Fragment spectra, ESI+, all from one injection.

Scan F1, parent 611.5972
313.2725 ... 100.0 C19H37O3+
57.0701 ... 29.5 C4H9+
71.0854 ... 28.8 C5H11+
593.5848 ... 24.3 C39H77O3+ (loss of H2O)
406.1287 ... 14.7
150.0554 ... 12.0
123.8588 ... 11.7
158.9314 ... 11.5
95.9810 ... 11.1
65.9186 ... 10.9
103.9600 ... 10.3
295.7001 ... 9.9
163.1629 ... 9.8
-> Ion formula C39H79O4+; adduct and structure open. This ion alone may not settle the call. Confidence 0.97.

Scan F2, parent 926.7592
184.0728 ... 100.0 C5H15NO4P+
338.9018 ... 31.4
902.9424 ... 18.2
378.2190 ... 17.0
424.1813 ... 16.4
448.9585 ... 15.0
295.3680 ... 13.2
-> PC 46:2, C54H104NO8P, [M+H]+; phosphatidylcholine by its class-specific fragments. Sum composition; the individual chains are not resolved.

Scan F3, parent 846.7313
184.0729 ... 100.0 C5H15NO4P+
658.9825 ... 16.1
720.4281 ... 14.2
178.8829 ... 13.5
342.7888 ... 13.3
144.9093 ... 13.1
134.0096 ... 10.9
59.0548 ... 9.4
-> Level 3: PC O-41:0 | C49H100NO7P | [M+H]+. Sum composition; the individual chains are not resolved.

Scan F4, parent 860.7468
184.0730 ... 100.0 C5H15NO4P+
127.9712 ... 13.2
527.3184 ... 11.8
178.1171 ... 11.5
391.9338 ... 11.2
113.0566 ... 9.8
-> ether phosphatidylcholine; PC O-42:0; C50H102NO7P; [M+H]+.

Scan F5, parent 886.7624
184.0729 ... 100.0 C5H15NO4P+
878.2435 ... 14.2
653.4926 ... 13.5
484.2382 ... 12.5
399.7838 ... 10.8
77.9023 ... 9.3
-> ether phosphatidylcholine; PC O-44:1; C52H104NO7P; [M+H]+.

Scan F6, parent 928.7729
184.0726 ... 100.0 C5H15NO4P+
315.8359 ... 13.8
788.8234 ... 12.9
213.9939 ... 10.7
357.8264 ... 9.6
199.1220 ... 9.3
105.9195 ... 9.2
91.9243 ... 8.8
-> Fragments are those of a phosphatidylcholine. Mass fits PC 46:1, C54H106NO8P, as [M+H]+.

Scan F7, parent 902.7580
184.0728 ... 100.0 C5H15NO4P+
629.2488 ... 12.6
791.6872 ... 12.0 C46H96O7P+
776.4427 ... 12.0
106.1298 ... 11.4
538.5395 ... 10.9
134.0023 ... 9.6
-> [M+H]+ of PC 44:0, C52H104NO8P (rule-based lipid annotation). Sum composition; the individual chains are not resolved.

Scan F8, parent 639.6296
313.2732 ... 100.0 C19H37O3+
621.6024 ... 25.3
71.0855 ... 25.2 C5H11+
539.5986 ... 20.3
250.8362 ... 14.8
108.8920 ... 12.7
-> Ion formula C41H83O4+; adduct and structure open. This ion alone may not settle the call. Confidence 0.93.

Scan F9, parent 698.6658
313.2718 ... 100.0 C19H37O3+
663.6235 ... 96.2 C43H83O4+ (loss of H2O + NH3)
404.8452 ... 94.2
425.3947 ... 85.5
155.1787 ... 26.0 C11H23+
312.2475 ... 24.7
208.8770 ... 24.5
107.0244 ... 24.2
554.8661 ... 23.7
276.1829 ... 22.0
127.9247 ... 20.6
251.7616 ... 20.4
168.9186 ... 20.3
520.9461 ... 20.1
401.8004 ... 20.0
498.3941 ... 19.2
-> [M+NH4]+ of DG 16:0_24:0, C43H84O5 (rule-based lipid annotation).

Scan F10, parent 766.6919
521.4549 ... 100.0 C33H61O4+
493.4252 ... 83.2 C31H57O4+
549.4854 ... 73.3 C35H65O4+
495.4361 ... 64.6
496.3035 ... 51.3
693.8995 ... 44.1
59.0837 ... 41.0
294.6945 ... 39.2
-> Level 3: TG 44:1 | C47H88O6 | [M+NH4]+. Only the total of carbons and double bonds is known.

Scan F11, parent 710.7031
313.2727 ... 100.0 C19H37O3+
675.6552 ... 44.2
97.1008 ... 16.7 C7H13+
341.3052 ... 14.3 C21H41O3+
623.1582 ... 12.7
111.1163 ... 11.6 C8H15+
57.0700 ... 10.8 C4H9+
122.9408 ... 10.2
191.0354 ... 10.1
75.9020 ... 9.4
78.9629 ... 8.9
-> Likely formula C45H88O4 ([M+NH4]+, ion C45H92NO4+). Class: Glycerolipids. Confidence 0.94.

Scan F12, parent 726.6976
691.6629 ... 100.0
313.2715 ... 95.3 C19H37O3+
453.4287 ... 71.4 C29H57O3+
569.2943 ... 18.0
425.3957 ... 16.6 C27H53O3+
101.9153 ... 16.3
405.1313 ... 14.1
148.9962 ... 13.9
87.0053 ... 13.2
-> DG 16:0_26:0, C45H88O5, [M+NH4]+; diacylglycerol by its class-specific fragments. Branching and the place of the chain on the backbone are not determined.

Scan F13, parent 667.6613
313.2726 ... 100.0 C19H37O3+
649.6428 ... 30.8
71.0853 ... 29.5 C5H11+
57.0336 ... 26.2 C3H5O+
57.0700 ... 23.7 C4H9+
208.2599 ... 18.6
561.5686 ... 18.0
85.1007 ... 15.7 C6H13+
188.7867 ... 13.8
155.8440 ... 13.1
-> Ion formula C43H87O4+; adduct and structure open. Class: Glycerolipids. Confidence 0.96.

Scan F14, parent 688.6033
369.3501 ... 100.0 C27H45+
161.1326 ... 10.2 C12H17+
147.1162 ... 7.9 C11H15+
189.1635 ... 6.7 C14H21+
243.2118 ... 6.6
314.9552 ... 6.5
87.0403 ... 6.2
101.9409 ... 5.1
-> [M+NH4]+ of CE 20:5, C47H74O2 (rule-based lipid annotation). The chain is known only by its carbons and double bonds.

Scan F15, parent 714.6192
369.3502 ... 100.0 C27H45+
259.2414 ... 7.5 C19H31+
161.1314 ... 7.1 C12H17+
147.1162 ... 7.1 C11H15+
555.4617 ... 6.3
189.1626 ... 6.1 C14H21+
427.4391 ... 5.7
149.1317 ... 5.6 C11H17+
237.1130 ... 5.3
335.9752 ... 5.3
118.9647 ... 4.8
421.9369 ... 4.6
136.9605 ... 4.3
-> Level 3: CE 22:6 | C49H76O2 | [M+NH4]+.

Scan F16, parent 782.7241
537.4837 ... 100.0 C34H65O4+
509.4521 ... 92.6
495.4400 ... 52.2 C31H59O4+
523.4694 ... 43.3 C33H63O4+
514.5574 ... 37.0
-> [M+NH4]+ of TG 45:0, C48H92O6 (rule-based lipid annotation). Only the total of carbons and double bonds is known.

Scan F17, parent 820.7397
549.4861 ... 100.0 C35H65O4+
547.4727 ... 40.6 C35H63O4+
575.4990 ... 26.1 C37H67O4+
521.4546 ... 20.5 C33H61O4+
313.2706 ... 16.9
523.4727 ... 15.1 C33H63O4+
95.0857 ... 12.4 C7H11+
577.5144 ... 12.3
363.7432 ... 11.3
446.3390 ... 10.0
109.1013 ... 9.6 C8H13+
328.3869 ... 9.4
683.3221 ... 8.9
124.8528 ... 7.9
181.7869 ... 7.7
-> Lipid: TG 48:2 (C51H94O6, [M+NH4]+). Only the total of carbons and double bonds is known.

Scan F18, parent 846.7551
575.4999 ... 100.0 C37H67O4+
573.4871 ... 74.4 C37H65O4+
549.4876 ... 46.2 C35H65O4+
547.4692 ... 45.3 C35H63O4+
577.5200 ... 31.7
764.8787 ... 17.0
369.9431 ... 15.6
157.7983 ... 14.6
383.0886 ... 14.0
69.0693 ... 13.0 C5H9+
169.8640 ... 12.9
95.0856 ... 12.3 C7H11+
-> Level 3: TG 50:3 | C53H96O6 | [M+NH4]+. Only the total of carbons and double bonds is known.

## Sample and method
Organism: Homo sapiens
MS platform: Thermo Q Exactive Orbitrap
Study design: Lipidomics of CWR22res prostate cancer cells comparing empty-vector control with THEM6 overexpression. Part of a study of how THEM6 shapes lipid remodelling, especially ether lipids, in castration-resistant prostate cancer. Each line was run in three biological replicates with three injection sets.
Material: prostate cancer cells
Strain: CWR22res
Extract: butanol-methanol 1:1
Genotype: empty vector control
Sample metadata: condition: CWR22res_EV
Title: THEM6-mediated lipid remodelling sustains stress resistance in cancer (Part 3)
